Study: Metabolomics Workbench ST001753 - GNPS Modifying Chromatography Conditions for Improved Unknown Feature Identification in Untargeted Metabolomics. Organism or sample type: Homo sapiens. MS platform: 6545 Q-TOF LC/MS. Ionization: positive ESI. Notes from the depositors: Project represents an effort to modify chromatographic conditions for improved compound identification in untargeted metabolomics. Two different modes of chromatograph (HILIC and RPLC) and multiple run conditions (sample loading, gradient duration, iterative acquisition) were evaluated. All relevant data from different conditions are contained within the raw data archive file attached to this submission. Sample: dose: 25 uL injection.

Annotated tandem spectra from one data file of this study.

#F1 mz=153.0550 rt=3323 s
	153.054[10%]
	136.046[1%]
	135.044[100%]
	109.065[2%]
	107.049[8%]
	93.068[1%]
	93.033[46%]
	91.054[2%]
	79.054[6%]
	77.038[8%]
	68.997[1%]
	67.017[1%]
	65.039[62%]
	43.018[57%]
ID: Composition C8H9O3+; not identified further.
Peaks: 153.054 = C8H9O3+ (precursor); 135.044 = C8H7O2+ (loss of H2O); 107.049 = C7H7O+ (loss of CH2O2); 93.033 = C6H5O+ (loss of C2H4O2); 79.054 = C6H7+ (loss of C2H2O3); 77.038 = C6H5+ (loss of C2H4O3); 65.039 = C5H5+ (loss of C3H4O3); 43.018 = C2H3O+ (loss of C6H6O2)

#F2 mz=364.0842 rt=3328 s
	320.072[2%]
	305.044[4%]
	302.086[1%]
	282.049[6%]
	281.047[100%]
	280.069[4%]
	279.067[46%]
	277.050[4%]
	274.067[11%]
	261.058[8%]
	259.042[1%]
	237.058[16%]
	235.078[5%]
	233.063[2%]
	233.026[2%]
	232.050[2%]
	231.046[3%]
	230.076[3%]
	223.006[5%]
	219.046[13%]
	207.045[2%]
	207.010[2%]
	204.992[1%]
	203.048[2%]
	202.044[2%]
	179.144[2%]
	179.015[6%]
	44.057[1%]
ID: Unknown.

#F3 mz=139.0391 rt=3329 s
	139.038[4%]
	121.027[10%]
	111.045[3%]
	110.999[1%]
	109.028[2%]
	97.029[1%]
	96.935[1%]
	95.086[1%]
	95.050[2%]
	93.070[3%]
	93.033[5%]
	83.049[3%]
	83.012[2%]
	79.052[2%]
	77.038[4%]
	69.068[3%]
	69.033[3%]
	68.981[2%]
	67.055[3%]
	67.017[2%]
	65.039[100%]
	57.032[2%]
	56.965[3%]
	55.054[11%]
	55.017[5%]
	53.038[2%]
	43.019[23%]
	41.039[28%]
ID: Composition C7H7O3+; not identified further.
Peaks: 139.038 = C7H7O3+ (precursor); 93.033 = C6H5O+ (loss of CH2O2); 77.038 = C6H5+ (loss of CH2O3); 65.039 = C5H5+ (loss of C2H2O3); 55.054 = C4H7+ (loss of C3O3); 55.017 = C3H3O+ (loss of C4H4O2); 43.019 = C2H3O+ (loss of C5H4O2); 41.039 = C3H5+ (loss of C4H2O3)

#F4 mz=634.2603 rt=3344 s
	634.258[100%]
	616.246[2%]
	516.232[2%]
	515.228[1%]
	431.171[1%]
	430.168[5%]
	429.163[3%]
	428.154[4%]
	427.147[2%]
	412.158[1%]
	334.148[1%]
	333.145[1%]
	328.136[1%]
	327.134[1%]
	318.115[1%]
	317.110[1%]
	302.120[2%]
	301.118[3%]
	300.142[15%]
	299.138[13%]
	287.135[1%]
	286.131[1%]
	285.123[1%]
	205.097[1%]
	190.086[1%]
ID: No annotation.

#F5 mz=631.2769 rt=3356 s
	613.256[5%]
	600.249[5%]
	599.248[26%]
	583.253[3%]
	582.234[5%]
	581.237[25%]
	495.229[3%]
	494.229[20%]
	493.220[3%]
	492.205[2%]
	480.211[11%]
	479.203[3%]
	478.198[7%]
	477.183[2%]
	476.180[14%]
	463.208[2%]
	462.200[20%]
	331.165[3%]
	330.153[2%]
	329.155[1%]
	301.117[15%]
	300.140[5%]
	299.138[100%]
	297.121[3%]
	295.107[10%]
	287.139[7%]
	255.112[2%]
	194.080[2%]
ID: Likely formula C34H38N4O8 ([M+H]+, ion C34H39N4O8+). Class: Tetrapyrroles and derivatives.
Peaks: 599.248 = C33H35N4O7+ (loss of CH4O); 581.237 = C33H33N4O6+ (loss of CH6O2); 494.229 = C27H32N3O6+ (loss of C7H7NO2); 480.211 = C26H30N3O6+ (loss of C8H9NO2); 476.180 = C26H26N3O6+ (loss of C8H13NO2); 462.200 = C26H28N3O5+ (loss of C8H11NO3); 301.117 = C16H17N2O4+; 299.138 = C17H19N2O3+; 295.107 = C17H15N2O3+; 287.139 = C16H19N2O3+

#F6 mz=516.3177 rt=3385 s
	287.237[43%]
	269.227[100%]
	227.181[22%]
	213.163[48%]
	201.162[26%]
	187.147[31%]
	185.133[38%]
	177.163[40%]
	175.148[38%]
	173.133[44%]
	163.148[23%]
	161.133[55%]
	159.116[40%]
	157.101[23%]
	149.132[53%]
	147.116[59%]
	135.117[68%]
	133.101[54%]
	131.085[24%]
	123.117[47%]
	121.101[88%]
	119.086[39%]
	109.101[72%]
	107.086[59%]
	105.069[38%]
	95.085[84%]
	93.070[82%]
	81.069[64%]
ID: Likely formula C26H42O9 ([M+NH4]+, ion C26H46NO9+).
Peaks: 287.237 = C20H31O+; 269.227 = C20H29+; 213.163 = C16H21+; 187.147 = C14H19+; 185.133 = C14H17+; 177.163 = C13H21+; 175.148 = C13H19+; 173.133 = C13H17+; 163.148 = C12H19+; 161.133 = C12H17+; 159.116 = C12H15+; 157.101 = C12H13+; 149.132 = C11H17+; 147.116 = C11H15+; 135.117 = C10H15+; 133.101 = C10H13+; 131.085 = C10H11+; 123.117 = C9H15+; 121.101 = C9H13+; 119.086 = C9H11+; 109.101 = C8H13+; 107.086 = C8H11+; 105.069 = C8H9+; 95.085 = C7H11+; 93.070 = C7H9+; 81.069 = C6H9+

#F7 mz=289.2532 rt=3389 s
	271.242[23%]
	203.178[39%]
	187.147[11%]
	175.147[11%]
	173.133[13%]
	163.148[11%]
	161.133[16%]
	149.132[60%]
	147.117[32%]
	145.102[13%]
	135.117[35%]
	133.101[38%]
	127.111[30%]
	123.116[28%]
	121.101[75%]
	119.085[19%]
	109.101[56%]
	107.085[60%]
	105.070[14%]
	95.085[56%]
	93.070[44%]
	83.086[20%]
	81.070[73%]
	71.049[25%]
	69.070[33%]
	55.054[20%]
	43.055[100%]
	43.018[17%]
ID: Composition C20H33O+; not identified further.
Peaks: 271.242 = C20H31+ (loss of H2O); 203.178 = C15H23+ (loss of C5H10O); 187.147 = C14H19+ (loss of C6H14O); 175.147 = C13H19+ (loss of C7H14O); 173.133 = C13H17+ (loss of C7H16O); 163.148 = C12H19+ (loss of C8H14O); 161.133 = C12H17+ (loss of C8H16O); 149.132 = C11H17+ (loss of C9H16O); 147.117 = C11H15+ (loss of C9H18O); 145.102 = C11H13+ (loss of C9H20O); 135.117 = C10H15+ (loss of C10H18O); 133.101 = C10H13+ (loss of C10H20O); 127.111 = C8H15O+ (loss of C12H18); 123.116 = C9H15+ (loss of C11H18O); 121.101 = C9H13+ (loss of C11H20O); 119.085 = C9H11+ (loss of C11H22O); 109.101 = C8H13+ (loss of C12H20O); 107.085 = C8H11+ (loss of C12H22O); 105.070 = C8H9+ (loss of C12H24O); 95.085 = C7H11+ (loss of C13H22O); 93.070 = C7H9+ (loss of C13H24O); 83.086 = C6H11+; 81.070 = C6H9+; 71.049 = C4H7O+; 69.070 = C5H9+; 55.054 = C4H7+; 43.055 = C3H7+; 43.018 = C2H3O+

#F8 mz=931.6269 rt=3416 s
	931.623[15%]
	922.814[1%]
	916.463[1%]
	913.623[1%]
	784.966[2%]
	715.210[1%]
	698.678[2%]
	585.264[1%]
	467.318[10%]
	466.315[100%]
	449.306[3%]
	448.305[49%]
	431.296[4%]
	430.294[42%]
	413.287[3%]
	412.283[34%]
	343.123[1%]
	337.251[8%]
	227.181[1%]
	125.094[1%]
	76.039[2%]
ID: Composition C52H87N2O12+; not identified further. Class: Steroids and steroid derivatives.
Peaks: 931.623 = C52H87N2O12+ (precursor); 466.315 = C26H44NO6+; 448.305 = C26H42NO5+; 430.294 = C26H40NO4+; 412.283 = C26H38NO3+; 337.251 = C24H33O+

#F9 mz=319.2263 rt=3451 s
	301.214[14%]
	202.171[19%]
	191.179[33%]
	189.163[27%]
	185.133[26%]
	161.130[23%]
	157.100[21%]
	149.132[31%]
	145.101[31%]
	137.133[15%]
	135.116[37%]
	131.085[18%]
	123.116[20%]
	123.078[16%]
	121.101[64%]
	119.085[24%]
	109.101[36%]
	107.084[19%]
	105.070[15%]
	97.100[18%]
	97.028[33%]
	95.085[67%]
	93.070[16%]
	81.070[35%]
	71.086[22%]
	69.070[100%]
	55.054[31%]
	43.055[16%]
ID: Composition C20H31O3+; not identified further.
Peaks: 202.171 = C15H22+•; 191.179 = C14H23+ (loss of C6H8O3); 189.163 = C14H21+ (loss of C6H10O3); 185.133 = C14H17+ (loss of C6H14O3); 157.100 = C12H13+ (loss of C8H18O3); 149.132 = C11H17+ (loss of C9H14O3); 145.101 = C11H13+ (loss of C9H18O3); 137.133 = C10H17+ (loss of C10H14O3); 135.116 = C10H15+ (loss of C10H16O3); 131.085 = C10H11+ (loss of C10H20O3); 123.116 = C9H15+ (loss of C11H16O3); 121.101 = C9H13+ (loss of C11H18O3); 119.085 = C9H11+; 109.101 = C8H13+; 105.070 = C8H9+; 97.100 = C7H13+; 97.028 = C5H5O2+; 95.085 = C7H11+; 93.070 = C7H9+; 81.070 = C6H9+; 71.086 = C5H11+; 69.070 = C5H9+; 55.054 = C4H7+; 43.055 = C3H7+

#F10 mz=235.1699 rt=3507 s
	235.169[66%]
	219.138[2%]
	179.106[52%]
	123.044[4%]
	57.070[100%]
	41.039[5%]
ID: Composition C15H23O2+; not identified further.
Peaks: 235.169 = C15H23O2+ (precursor); 179.106 = C11H15O2+ (loss of C4H8); 57.070 = C4H9+ (loss of C11H14O2); 41.039 = C3H5+ (loss of C12H18O2)

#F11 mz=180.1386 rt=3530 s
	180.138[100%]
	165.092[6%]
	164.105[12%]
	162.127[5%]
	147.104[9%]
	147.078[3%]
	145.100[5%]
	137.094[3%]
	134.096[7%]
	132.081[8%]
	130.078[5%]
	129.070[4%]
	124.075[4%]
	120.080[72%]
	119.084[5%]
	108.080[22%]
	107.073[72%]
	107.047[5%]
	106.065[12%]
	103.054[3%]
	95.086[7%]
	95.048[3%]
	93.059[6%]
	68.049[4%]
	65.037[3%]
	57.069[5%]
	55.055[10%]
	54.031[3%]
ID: Composition C11H18NO+; not identified further.
Peaks: 180.138 = C11H18NO+ (precursor); 162.127 = C11H16N+ (loss of H2O); 147.104 = C10H13N+•; 145.100 = C11H13+ (loss of H2O + NH3); 134.096 = C9H12N+ (loss of C2H6O); 132.081 = C9H10N+ (loss of C2H8O); 124.075 = C7H10NO+ (loss of C4H8); 120.080 = C8H10N+ (loss of C3H8O); 119.084 = C9H11+ (loss of C2H7NO); 108.080 = C7H10N+ (loss of C4H8O); 107.073 = C7H9N+•; 106.065 = C7H8N+ (loss of C4H10O); 103.054 = C8H7+ (loss of C3H11NO); 95.086 = C7H11+ (loss of C4H7NO); 95.048 = C6H7O+ (loss of C5H11N); 68.049 = C4H6N+ (loss of C7H12O); 57.069 = C4H9+ (loss of C7H9NO); 55.055 = C4H7+ (loss of C7H11NO)

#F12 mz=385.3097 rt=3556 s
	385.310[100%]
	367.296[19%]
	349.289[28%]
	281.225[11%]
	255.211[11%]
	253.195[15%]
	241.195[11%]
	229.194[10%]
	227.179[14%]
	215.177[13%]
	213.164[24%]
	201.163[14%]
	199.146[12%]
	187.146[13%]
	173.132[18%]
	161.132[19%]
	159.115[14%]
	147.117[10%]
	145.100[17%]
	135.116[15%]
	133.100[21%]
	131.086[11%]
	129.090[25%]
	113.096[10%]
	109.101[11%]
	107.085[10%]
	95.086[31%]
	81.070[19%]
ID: Composition C26H41O2+; not identified further. Class: Steroids and steroid derivatives.
Peaks: 385.310 = C26H41O2+ (precursor); 349.289 = C26H37+ (loss of 2 H2O); 281.225 = C21H29+ (loss of C5H12O2); 255.211 = C19H27+ (loss of C7H14O2); 253.195 = C19H25+ (loss of C7H16O2); 241.195 = C18H25+ (loss of C8H16O2); 227.179 = C17H23+ (loss of C9H18O2); 213.164 = C16H21+ (loss of C10H20O2); 201.163 = C15H21+ (loss of C11H20O2); 173.132 = C13H17+; 161.132 = C12H17+; 147.117 = C11H15+; 145.100 = C11H13+; 135.116 = C10H15+; 133.100 = C10H13+; 131.086 = C10H11+; 129.090 = C7H13O2+; 113.096 = C7H13O+; 109.101 = C8H13+; 107.085 = C8H11+; 95.086 = C7H11+; 81.070 = C6H9+
Candidates for C26H44O4 [M+H-2H2O]+, with the chance of each: 15% CC(CCC(O)C(O)CO)C1CCC2C3CC=C4CC(O)CCC4(C)C3CCC12C (in silico); 85% something else

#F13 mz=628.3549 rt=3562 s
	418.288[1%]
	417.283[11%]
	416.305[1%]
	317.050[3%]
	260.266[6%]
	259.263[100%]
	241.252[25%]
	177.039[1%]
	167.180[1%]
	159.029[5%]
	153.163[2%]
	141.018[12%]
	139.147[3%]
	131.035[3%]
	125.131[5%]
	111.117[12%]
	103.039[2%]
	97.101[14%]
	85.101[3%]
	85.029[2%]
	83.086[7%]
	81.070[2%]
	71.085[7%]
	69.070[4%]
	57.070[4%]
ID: Likely formula C28H50O14 ([M+NH4]+, ion C28H54NO14+). Class: Fatty Acyls.
Peaks: 417.283 = C22H41O7+; 259.263 = C16H35O2+; 241.252 = C16H33O+; 159.029 = C6H7O5+; 141.018 = C6H5O4+; 111.117 = C8H15+; 97.101 = C7H13+; 83.086 = C6H11+; 71.085 = C5H11+; 69.070 = C5H9+; 57.070 = C4H9+

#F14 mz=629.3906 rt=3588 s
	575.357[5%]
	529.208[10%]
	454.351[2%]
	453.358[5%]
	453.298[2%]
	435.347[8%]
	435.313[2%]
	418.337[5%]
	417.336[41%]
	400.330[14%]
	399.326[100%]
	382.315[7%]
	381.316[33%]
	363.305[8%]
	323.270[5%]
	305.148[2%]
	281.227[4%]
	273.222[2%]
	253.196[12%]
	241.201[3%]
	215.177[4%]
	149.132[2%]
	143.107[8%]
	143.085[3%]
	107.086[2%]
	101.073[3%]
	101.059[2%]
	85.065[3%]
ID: Likely formula C33H56O11 ([M+H]+, ion C33H57O11+).
Peaks: 575.357 = C33H51O8+ (loss of 3 H2O); 453.358 = C27H49O5+ (loss of C6H8O6); 435.347 = C27H47O4+ (loss of C6H10O7); 417.336 = C27H45O3+; 399.326 = C27H43O2+; 253.196 = C19H25+; 143.107 = C8H15O2+

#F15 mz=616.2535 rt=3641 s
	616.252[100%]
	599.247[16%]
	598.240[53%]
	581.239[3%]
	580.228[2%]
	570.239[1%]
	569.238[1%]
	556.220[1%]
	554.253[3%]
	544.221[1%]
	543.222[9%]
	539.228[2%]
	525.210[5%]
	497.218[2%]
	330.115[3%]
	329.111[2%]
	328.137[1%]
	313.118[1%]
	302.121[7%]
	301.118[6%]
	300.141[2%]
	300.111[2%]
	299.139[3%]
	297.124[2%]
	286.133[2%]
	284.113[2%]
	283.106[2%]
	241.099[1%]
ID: C28H35FN7O8+ fits the precursor and fragments; [M+H]+ of C28H34FN7O8. Structure not assigned.
Peaks: 616.252 = C28H35FN7O8+ (precursor); 599.247 = C28H34FN7O7+•; 598.240 = C28H33FN7O7+ (loss of H2O); 554.253 = C27H33FN7O5+ (loss of CH2O3); 497.218 = C26H30FN4O5+ (loss of C2H5N3O3)

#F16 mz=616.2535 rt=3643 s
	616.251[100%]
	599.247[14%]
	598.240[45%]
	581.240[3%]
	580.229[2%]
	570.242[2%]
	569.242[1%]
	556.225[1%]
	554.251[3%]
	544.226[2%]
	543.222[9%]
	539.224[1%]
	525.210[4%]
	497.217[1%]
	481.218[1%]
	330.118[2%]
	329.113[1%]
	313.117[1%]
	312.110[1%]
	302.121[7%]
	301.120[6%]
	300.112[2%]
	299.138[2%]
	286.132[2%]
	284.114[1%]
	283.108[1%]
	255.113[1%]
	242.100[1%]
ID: Unknown.

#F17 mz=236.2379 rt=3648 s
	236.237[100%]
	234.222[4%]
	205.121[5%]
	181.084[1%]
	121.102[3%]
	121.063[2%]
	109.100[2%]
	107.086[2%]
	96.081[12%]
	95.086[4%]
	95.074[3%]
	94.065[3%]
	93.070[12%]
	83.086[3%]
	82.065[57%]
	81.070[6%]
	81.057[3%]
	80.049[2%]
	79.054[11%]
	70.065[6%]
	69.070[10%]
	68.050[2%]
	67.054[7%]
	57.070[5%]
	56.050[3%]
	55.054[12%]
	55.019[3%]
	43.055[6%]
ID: Composition C16H30N+; not identified further.
Peaks: 236.237 = C16H30N+ (precursor); 107.086 = C8H11+ (loss of C8H19N); 96.081 = C6H10N+ (loss of C10H20); 95.086 = C7H11+ (loss of C9H19N); 94.065 = C6H8N+ (loss of C10H22); 93.070 = C7H9+ (loss of C9H21N); 83.086 = C6H11+ (loss of C10H19N); 82.065 = C5H8N+ (loss of C11H22); 81.070 = C6H9+ (loss of C10H21N); 79.054 = C6H7+ (loss of C10H23N); 70.065 = C4H8N+ (loss of C12H22); 69.070 = C5H9+ (loss of C11H21N); 67.054 = C5H7+ (loss of C11H23N); 57.070 = C4H9+ (loss of C12H21N); 56.050 = C3H6N+ (loss of C13H24); 55.054 = C4H7+ (loss of C12H23N); 43.055 = C3H7+ (loss of C13H23N)

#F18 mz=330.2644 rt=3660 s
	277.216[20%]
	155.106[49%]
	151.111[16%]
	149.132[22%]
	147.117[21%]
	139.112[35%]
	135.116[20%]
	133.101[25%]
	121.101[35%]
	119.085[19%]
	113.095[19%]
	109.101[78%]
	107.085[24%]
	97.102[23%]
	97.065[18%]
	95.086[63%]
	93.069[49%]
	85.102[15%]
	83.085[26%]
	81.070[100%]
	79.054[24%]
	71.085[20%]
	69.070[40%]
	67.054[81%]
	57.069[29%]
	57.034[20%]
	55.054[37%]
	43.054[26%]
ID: Composition C18H36NO4+; not identified further.
Peaks: 277.216 = C18H29O2+ (loss of 2 H2O + NH3); 155.106 = C9H15O2+ (loss of C9H21NO2); 151.111 = C10H15O+ (loss of C8H21NO3); 149.132 = C11H17+ (loss of C7H19NO4); 147.117 = C11H15+ (loss of C7H21NO4); 139.112 = C9H15O+ (loss of C9H21NO3); 135.116 = C10H15+ (loss of C8H21NO4); 133.101 = C10H13+ (loss of C8H23NO4); 121.101 = C9H13+; 119.085 = C9H11+; 113.095 = C7H13O+; 109.101 = C8H13+; 107.085 = C8H11+; 97.102 = C7H13+; 97.065 = C6H9O+; 95.086 = C7H11+; 93.069 = C7H9+; 85.102 = C6H13+; 83.085 = C6H11+; 81.070 = C6H9+; 79.054 = C6H7+; 71.085 = C5H11+; 69.070 = C5H9+; 67.054 = C5H7+; 57.069 = C4H9+; 57.034 = C3H5O+; 55.054 = C4H7+; 43.054 = C3H7+

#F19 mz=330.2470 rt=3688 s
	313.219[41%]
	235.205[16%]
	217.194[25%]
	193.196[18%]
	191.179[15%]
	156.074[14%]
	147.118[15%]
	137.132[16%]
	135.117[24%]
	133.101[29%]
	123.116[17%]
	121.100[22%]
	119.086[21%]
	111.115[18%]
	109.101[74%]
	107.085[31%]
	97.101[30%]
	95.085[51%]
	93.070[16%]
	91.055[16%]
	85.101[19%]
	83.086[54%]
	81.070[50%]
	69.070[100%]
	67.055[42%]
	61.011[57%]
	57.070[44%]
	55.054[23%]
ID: Ion C18H36NO2S+; neutral C18H35NO2S, RDBE 2; structure open.
Peaks: 313.219 = C18H33O2S+ (loss of NH3); 235.205 = C16H27O+ (loss of C2H9NOS); 217.194 = C16H25+ (loss of C2H11NO2S); 191.179 = C14H23+ (loss of C4H13NO2S); 147.118 = C11H15+ (loss of C7H21NO2S); 137.132 = C10H17+ (loss of C8H19NO2S); 135.117 = C10H15+ (loss of C8H21NO2S); 133.101 = C10H13+ (loss of C8H23NO2S); 123.116 = C9H15+; 119.086 = C9H11+; 109.101 = C8H13+; 107.085 = C8H11+; 97.101 = C7H13+; 95.085 = C7H11+; 93.070 = C7H9+; 91.055 = C7H7+; 85.101 = C6H13+; 83.086 = C6H11+; 81.070 = C6H9+; 69.070 = C5H9+; 61.011 = C2H5S+; 57.070 = C4H9+; 55.054 = C4H7+

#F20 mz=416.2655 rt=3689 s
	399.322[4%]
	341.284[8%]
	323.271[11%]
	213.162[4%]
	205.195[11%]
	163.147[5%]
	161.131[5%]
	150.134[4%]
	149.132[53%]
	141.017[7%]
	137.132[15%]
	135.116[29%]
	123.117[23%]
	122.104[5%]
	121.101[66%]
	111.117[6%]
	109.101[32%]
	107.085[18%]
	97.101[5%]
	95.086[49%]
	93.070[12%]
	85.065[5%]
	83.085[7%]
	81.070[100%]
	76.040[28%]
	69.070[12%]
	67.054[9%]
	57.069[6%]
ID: Composition C21H38NO7+; not identified further.
Peaks: 205.195 = C15H25+; 163.147 = C12H19+; 161.131 = C12H17+; 149.132 = C11H17+; 141.017 = C6H5O4+; 137.132 = C10H17+; 135.116 = C10H15+; 123.117 = C9H15+; 121.101 = C9H13+; 111.117 = C8H15+; 109.101 = C8H13+; 107.085 = C8H11+; 97.101 = C7H13+; 95.086 = C7H11+; 93.070 = C7H9+; 85.065 = C5H9O+; 83.085 = C6H11+; 81.070 = C6H9+; 69.070 = C5H9+; 67.054 = C5H7+; 57.069 = C4H9+

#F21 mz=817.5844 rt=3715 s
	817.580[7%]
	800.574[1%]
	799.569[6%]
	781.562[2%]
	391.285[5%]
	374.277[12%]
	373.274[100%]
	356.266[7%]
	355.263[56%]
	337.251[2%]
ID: Composition C48H81O10+; not identified further. Class: Steroids and steroid derivatives.
Peaks: 817.580 = C48H81O10+ (precursor); 799.569 = C48H79O9+ (loss of H2O); 373.274 = C24H37O3+; 355.263 = C24H35O2+
Candidates for C24H40O5 [2M+H]+, with the chance of each: 30% cholic acid, CC(CCC(=O)O)C1CCC2C3C(O)CC4CC(O)CCC4(C)C3CC(O)C12C; 70% something else

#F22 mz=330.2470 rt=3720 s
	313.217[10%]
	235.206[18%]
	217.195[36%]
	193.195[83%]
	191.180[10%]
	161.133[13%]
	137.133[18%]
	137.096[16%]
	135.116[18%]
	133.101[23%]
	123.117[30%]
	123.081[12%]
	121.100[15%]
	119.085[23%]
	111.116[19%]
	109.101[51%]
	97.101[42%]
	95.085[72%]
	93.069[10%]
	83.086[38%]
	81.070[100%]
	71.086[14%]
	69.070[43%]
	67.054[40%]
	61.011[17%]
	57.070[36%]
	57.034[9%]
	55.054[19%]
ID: Best formula C18H35NO2S as [M+H]+; not identified further.
Peaks: 235.206 = C16H27O+ (loss of C2H9NOS); 217.195 = C16H25+ (loss of C2H11NO2S); 193.195 = C14H25+ (loss of C4H11NO2S); 161.133 = C12H17+ (loss of C6H19NO2S); 137.133 = C10H17+ (loss of C8H19NO2S); 137.096 = C9H13O+ (loss of C9H23NOS); 135.116 = C10H15+ (loss of C8H21NO2S); 133.101 = C10H13+ (loss of C8H23NO2S); 123.117 = C9H15+; 123.081 = C8H11O+; 121.100 = C9H13+; 119.085 = C9H11+; 111.116 = C8H15+; 109.101 = C8H13+; 97.101 = C7H13+; 95.085 = C7H11+; 93.069 = C7H9+; 83.086 = C6H11+; 81.070 = C6H9+; 71.086 = C5H11+; 69.070 = C5H9+; 67.054 = C5H7+; 61.011 = C2H5S+; 57.070 = C4H9+; 57.034 = C3H5O+; 55.054 = C4H7+
